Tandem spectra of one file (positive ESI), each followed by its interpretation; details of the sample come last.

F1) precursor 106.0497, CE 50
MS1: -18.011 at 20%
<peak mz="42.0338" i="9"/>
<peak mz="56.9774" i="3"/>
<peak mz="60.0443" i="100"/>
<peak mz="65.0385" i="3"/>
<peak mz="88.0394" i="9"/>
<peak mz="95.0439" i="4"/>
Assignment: C3H8NO3+; most likely C3H7NO3 as [M+H]+. No structure assigned. Confidence 0.88. Retention 807 s.
Annotated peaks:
88.0394 = C3H6NO2+ loss of H2O
60.0443 = C2H6NO+ loss of CH2O2
42.0338 = C2H4N+ loss of CH2O2 + H2O
Possible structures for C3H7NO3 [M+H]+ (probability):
SERINE, NC(CO)C(=O)O, p=5%
2-amino-2-hydroxypropanoic acid, CC(N)(O)C(=O)O, p=4%
Hydroxyalanine, CC(NO)C(=O)O, p=3%
other, p=88%

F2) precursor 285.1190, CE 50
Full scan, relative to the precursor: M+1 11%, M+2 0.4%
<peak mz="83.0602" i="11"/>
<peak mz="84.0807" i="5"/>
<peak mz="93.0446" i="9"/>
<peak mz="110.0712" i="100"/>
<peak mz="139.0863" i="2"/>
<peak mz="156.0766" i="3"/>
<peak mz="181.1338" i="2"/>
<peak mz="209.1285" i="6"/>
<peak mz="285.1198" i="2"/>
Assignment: Level 3: related to the [M+H]+ ion of N-Acetylhistidine, CC(=O)NC(Cc1cnc[nH]1)C(=O)O, with +C3H5NO2 (+87.0320 Da). So [M+H]+ of C11H16N4O5. Treat the relationship as a lead only. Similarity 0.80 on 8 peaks. Retention 807 s.
Annotated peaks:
285.1198 = C11H17N4O5+ (precursor)
156.0766 = C6H10N3O2+
110.0712 = C5H8N3+
93.0446 = C5H5N2+
83.0602 = C4H7N2+

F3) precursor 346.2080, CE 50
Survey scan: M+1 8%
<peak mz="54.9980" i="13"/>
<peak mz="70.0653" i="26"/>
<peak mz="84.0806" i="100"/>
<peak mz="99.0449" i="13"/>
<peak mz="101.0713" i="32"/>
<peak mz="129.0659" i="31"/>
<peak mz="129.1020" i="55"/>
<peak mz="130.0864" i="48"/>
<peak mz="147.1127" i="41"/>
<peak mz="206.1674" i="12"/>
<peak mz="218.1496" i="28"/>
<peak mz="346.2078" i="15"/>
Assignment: C14H28N5O5+; most likely C14H27N5O5 as [M+H]+. No structure assigned. Class: Polypeptides. Confidence 0.98. Retention 806 s.
Annotated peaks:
346.2078 = C14H28N5O5+ (precursor)
218.1496 = C9H20N3O3+
147.1127 = C6H15N2O2+
130.0864 = C6H12NO2+
129.1020 = C6H13N2O+
129.0659 = C5H9N2O2+
101.0713 = C4H9N2O+
99.0449 = C5H7O2+
84.0806 = C5H10N+
70.0653 = C4H8N+
Possible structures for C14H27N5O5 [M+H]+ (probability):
CC(N)C(=O)NCC(=O)NC(C)C(=O)NC(CCCCN)C(=O)O (in silico), p=18%
other, p=82%

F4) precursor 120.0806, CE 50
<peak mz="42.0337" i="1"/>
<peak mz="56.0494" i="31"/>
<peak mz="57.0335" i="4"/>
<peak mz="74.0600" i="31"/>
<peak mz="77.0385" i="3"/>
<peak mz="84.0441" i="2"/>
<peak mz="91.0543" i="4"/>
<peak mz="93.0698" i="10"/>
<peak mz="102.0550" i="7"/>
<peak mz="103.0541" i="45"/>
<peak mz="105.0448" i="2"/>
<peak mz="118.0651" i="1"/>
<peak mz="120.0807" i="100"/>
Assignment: Ion formula C8H10N+; adduct and structure open. Possibly formed in the source. Confidence 1.00. Retention 806 s.
Annotated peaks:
120.0807 = C8H10N+ (precursor)
103.0541 = C8H7+ loss of NH3
93.0698 = C7H9+ loss of HCN
91.0543 = C7H7+ loss of CH3N
77.0385 = C6H5+ loss of C2H5N
56.0494 = C3H6N+ loss of C5H4

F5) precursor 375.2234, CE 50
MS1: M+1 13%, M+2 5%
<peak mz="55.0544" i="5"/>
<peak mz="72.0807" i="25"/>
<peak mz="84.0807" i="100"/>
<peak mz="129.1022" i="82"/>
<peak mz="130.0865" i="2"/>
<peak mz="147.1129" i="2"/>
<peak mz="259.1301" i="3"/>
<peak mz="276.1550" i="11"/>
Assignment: C16H31N4O6+; most likely C16H30N4O6 as [M+H]+. No structure assigned. Confidence 0.98. Retention 807 s.
Annotated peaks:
276.1550 = C11H22N3O5+ loss of C5H9NO
129.1022 = C6H13N2O+
84.0807 = C5H10N+
72.0807 = C4H10N+
55.0544 = C4H7+
Possible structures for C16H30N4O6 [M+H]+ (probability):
Lys-Glu-Val, CC(C)C(NC(=O)C(CCC(=O)O)NC(=O)C(N)CCCCN)C(=O)O, p=49%
Glu-Lys-Val, CC(C)C(NC(=O)C(CCCCN)NC(=O)C(N)CCC(=O)O)C(=O)O, p=4%
other, p=47%

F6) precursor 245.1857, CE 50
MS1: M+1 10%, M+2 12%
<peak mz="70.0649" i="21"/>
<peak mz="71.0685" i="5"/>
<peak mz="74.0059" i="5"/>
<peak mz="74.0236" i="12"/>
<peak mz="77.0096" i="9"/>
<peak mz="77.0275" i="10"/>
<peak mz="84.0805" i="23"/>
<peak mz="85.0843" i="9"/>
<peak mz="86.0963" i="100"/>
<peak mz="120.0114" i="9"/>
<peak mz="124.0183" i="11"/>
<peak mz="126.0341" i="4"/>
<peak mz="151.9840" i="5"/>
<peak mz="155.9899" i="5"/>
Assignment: C12H25N2O3+; most likely C12H24N2O3 as [M+H]+. No structure assigned. Class: Carboxylic acids and derivatives. Confidence 0.91. Retention 807 s.
Annotated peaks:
86.0963 = C5H12N+
84.0805 = C5H10N+
74.0236 = C2H4NO2+
70.0649 = C4H8N+

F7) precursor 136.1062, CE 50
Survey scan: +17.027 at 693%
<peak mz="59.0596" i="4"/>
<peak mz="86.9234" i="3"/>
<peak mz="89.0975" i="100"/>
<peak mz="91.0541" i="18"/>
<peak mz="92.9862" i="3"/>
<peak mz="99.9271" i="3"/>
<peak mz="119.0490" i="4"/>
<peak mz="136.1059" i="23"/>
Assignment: Unknown. Retention 807 s.

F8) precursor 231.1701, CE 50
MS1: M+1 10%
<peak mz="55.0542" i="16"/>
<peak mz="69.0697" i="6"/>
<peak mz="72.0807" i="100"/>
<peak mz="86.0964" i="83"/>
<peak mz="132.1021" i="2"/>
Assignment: Neutral formula C11H22N2O3 ([M+H]+); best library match ValylIsoleucine, SMILES CCC(C)C(NC(=O)C(N)C(C)C)C(=O)O. Isomers are not excluded. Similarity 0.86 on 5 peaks. Retention 806 s.
Annotated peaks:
132.1021 = C6H14NO2+ loss of C5H9NO
86.0964 = C5H12N+
72.0807 = C4H10N+
55.0542 = C4H7+

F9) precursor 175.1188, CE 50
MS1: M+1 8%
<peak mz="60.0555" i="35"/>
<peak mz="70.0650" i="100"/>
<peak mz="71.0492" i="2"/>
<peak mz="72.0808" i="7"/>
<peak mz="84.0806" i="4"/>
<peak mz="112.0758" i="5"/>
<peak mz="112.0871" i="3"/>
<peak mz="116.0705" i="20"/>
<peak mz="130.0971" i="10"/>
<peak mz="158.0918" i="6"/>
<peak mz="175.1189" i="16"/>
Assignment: [M+H]+, C6H14N4O2, N=C(N)NCCCC(N)C(=O)O, Arginine [level 2]. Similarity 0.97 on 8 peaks. Retention 808 s.
Annotated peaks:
175.1189 = C6H15N4O2+ (precursor)
158.0918 = C6H12N3O2+ loss of NH3
130.0971 = C5H12N3O+ loss of CH3NO
116.0705 = C5H10NO2+ loss of CH5N3
112.0871 = C5H10N3+ loss of CH5NO2
72.0808 = C4H10N+
71.0492 = C4H7O+
70.0650 = C4H8N+

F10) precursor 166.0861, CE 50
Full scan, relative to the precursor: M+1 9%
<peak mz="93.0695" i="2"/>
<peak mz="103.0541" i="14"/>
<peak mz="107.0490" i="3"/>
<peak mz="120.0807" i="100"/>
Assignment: Level 2: Phenylalanine | C9H11NO2 | [M+H]+ | NC(Cc1ccccc1)C(=O)O. Retention 807 s.
Annotated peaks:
120.0807 = C8H10N+ loss of CH2O2
107.0490 = C7H7O+ loss of C2H5NO
103.0541 = C8H7+ loss of CH5NO2
93.0695 = C7H9+ loss of C2H3NO2

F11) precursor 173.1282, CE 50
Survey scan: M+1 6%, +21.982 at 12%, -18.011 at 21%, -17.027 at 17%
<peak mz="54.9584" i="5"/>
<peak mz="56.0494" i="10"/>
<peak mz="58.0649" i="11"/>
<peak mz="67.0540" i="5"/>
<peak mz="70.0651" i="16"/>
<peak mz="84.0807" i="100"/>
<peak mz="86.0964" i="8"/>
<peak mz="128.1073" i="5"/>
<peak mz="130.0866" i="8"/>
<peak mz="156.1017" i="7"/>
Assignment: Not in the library, but it fragments like N-Methyllysine (CNCCCCC(N)C(=O)O) offset by +12.0000 = +C. Formula C8H16N2O2, [M+H]+. Treat the relationship as a lead only. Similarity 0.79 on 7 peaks. Retention 807 s.
Annotated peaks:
156.1017 = C8H14NO2+ loss of NH3
130.0866 = C6H12NO2+ loss of C2H5N
128.1073 = C7H14NO+ loss of CH3NO
84.0807 = C5H10N+ loss of C3H7NO2
70.0651 = C4H8N+
67.0540 = C5H7+
56.0494 = C3H6N+

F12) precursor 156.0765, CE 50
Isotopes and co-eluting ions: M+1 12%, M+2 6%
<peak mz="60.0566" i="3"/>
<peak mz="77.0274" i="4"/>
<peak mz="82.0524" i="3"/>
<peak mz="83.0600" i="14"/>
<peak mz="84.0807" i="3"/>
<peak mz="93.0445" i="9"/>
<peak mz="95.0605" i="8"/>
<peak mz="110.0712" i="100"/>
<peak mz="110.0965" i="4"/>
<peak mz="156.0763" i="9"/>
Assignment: histidine, C6H9N3O2, [M+H]+, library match (level 2). SMILES NC(Cc1cnc[nH]1)C(=O)O. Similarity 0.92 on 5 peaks. Retention 807 s.
Annotated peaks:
156.0763 = C6H10N3O2+ (precursor)
110.0712 = C5H8N3+ histidine immonium
95.0605 = C5H7N2+ loss of CH3NO2
93.0445 = C5H5N2+ loss of CH5NO2
83.0600 = C4H7N2+ loss of C2H3NO2

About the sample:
Acquired on: Thermo Orbitrap Exploris 240
Run type: pooled QC
Sample: material: Bacterial cells
Title: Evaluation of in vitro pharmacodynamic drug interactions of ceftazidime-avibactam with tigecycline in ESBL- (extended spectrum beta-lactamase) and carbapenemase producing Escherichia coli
